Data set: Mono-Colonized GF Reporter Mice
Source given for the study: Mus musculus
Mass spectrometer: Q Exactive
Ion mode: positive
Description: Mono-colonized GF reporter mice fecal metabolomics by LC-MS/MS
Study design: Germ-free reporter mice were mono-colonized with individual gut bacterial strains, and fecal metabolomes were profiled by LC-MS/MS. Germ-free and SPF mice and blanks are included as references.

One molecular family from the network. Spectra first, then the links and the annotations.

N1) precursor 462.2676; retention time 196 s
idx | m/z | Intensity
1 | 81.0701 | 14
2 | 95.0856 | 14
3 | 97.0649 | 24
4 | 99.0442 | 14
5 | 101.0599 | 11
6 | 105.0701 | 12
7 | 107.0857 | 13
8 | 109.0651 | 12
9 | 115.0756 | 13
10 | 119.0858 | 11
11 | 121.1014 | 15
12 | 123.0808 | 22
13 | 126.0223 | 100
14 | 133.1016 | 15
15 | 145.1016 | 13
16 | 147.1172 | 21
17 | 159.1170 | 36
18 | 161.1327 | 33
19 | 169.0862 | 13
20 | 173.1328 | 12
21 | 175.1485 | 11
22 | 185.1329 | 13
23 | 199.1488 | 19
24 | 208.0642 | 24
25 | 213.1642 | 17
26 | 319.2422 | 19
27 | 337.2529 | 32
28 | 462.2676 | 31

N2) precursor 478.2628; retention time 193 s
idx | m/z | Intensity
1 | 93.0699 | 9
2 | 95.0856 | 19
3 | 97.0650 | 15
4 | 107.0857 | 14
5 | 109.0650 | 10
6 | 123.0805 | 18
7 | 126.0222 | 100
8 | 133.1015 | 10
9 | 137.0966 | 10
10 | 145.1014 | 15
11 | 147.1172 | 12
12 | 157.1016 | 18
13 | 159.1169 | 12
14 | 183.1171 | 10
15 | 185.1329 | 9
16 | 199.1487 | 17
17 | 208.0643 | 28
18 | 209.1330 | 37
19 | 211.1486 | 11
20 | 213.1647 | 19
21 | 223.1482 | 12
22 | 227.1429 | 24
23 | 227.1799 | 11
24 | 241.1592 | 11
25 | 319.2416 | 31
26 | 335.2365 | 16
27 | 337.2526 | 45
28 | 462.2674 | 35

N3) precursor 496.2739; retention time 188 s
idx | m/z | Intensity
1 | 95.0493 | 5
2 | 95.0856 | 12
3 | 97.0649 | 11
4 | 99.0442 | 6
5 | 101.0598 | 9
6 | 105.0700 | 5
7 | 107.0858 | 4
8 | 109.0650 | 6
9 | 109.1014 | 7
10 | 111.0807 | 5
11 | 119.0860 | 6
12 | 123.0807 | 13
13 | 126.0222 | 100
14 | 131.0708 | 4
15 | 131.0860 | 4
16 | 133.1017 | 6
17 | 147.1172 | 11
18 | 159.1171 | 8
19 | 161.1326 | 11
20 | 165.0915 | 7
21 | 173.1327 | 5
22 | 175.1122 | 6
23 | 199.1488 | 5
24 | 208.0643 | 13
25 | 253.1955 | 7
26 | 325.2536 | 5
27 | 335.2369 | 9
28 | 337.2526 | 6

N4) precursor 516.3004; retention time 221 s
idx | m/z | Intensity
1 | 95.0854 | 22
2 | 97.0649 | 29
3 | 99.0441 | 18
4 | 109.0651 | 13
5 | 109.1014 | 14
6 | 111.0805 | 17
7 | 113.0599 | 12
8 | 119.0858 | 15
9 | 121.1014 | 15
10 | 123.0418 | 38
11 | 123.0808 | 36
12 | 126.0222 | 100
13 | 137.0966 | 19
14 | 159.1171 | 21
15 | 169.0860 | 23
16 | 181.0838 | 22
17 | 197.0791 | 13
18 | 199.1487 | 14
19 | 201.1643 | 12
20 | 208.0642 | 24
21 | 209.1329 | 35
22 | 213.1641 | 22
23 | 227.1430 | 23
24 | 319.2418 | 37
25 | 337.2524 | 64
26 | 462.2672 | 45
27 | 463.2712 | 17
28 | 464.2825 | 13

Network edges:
N4 vs N2: delta m/z 38.0377, +H6O2
N4 vs N1: delta m/z 54.0328, +H6O3
N3 vs N1: delta m/z 34.0063, +H2O2

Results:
N4: Fragments: 337.2524 C24H33O+, 126.0222 C2H8NO3S+. C26H45NO7S, [M+H]+: Taurocholic acid or an isomer (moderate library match). CC(CCC(=O)NCCS(=O)(=O)O)C1CCC2C3C(O)CC4CC(O)CCC4(C)C3CC(O)C12C. (Lipids and lipid-like molecules / Steroids and steroid derivatives)
N2: Assigned ions: 337.2526 C24H33O+, 319.2416 C24H31+, 227.1429 C16H19O+, 209.1330 C16H17+, 208.0643 C7H14NO4S+, 126.0222 C2H8NO3S+. Level 3: related to the [M+H-2H2O]+ ion of Taurocholic acid, CC(CCC(=O)NCCS(=O)(=O)O)C1CCC2C3C(O)CC4CC(O)CCC4(C)C3CC(O)C12C, with -H2 (-2.0157 Da). That gives C26H40NO5S+. The link is tentative.
N1: Level 3: related to the [M+H-2H2O]+ ion of (((7a,12b)-7,12-dihydroxy-24-oxocholan-24-yl)amino)ethanesulfonic acid, CC(CCC(=O)NCCS(=O)(=O)O)C1CCC2C3C(O)CC4CCCCC4(C)C3CC(O)C12C, with -H2 (-2.0157 Da). That gives C26H40NO4S+. Treat the relationship as a lead only.
N3: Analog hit: taurohyocholic acid | CC(CCC(=O)NCCS(=O)(=O)O)C1CCC2C3C(O)C(O)C4CC(O)CCC4(C)C3CCC12C | [M+H-2H2O]+ | delta +15.9949 | +O. That gives C26H42NO6S+. The link is tentative.
